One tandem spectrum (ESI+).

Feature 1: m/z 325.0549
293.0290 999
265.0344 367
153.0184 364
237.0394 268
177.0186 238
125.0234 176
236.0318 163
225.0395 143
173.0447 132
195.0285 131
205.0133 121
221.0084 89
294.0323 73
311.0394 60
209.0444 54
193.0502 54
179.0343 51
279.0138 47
Ion formula C14H13O9+; adduct and structure open. Retention 2.5 min.
Annotated peaks: 125.0234 = C6H5O3+; 153.0184 = C7H5O4+ (C7H8O5 lost); 173.0447 = C7H9O5+ (C7H4O4 lost); 177.0186 = C9H5O4+ (C5H8O5 lost); 179.0343 = C9H7O4+ (C5H6O5 lost); 193.0502 = C10H9O4+ (C4H4O5 lost); 195.0285 = C9H7O5+ (C5H6O4 lost); 209.0444 = C10H9O5+ (C4H4O4 lost); 225.0395 = C10H9O6+ (C4H4O3 lost); 236.0318 = C11H8O6+•; 237.0394 = C11H9O6+ (C3H4O3 lost); 265.0344 = C12H9O7+ (C2H4O2 lost); 279.0138 = C12H7O8+ (C2H6O lost); 293.0290 = C13H9O8+ (CH4O lost); 311.0394 = C13H11O9+ (CH2 lost)

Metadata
Source given for the study: environmental samples
Mass spectrometer: Q Exactive
Study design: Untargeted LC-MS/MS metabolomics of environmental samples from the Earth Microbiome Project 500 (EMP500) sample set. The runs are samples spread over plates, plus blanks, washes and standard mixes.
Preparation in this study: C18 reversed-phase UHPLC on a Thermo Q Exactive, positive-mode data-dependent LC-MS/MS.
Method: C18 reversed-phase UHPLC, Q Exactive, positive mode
Project: EMP 500 Metabolomics
MassIVE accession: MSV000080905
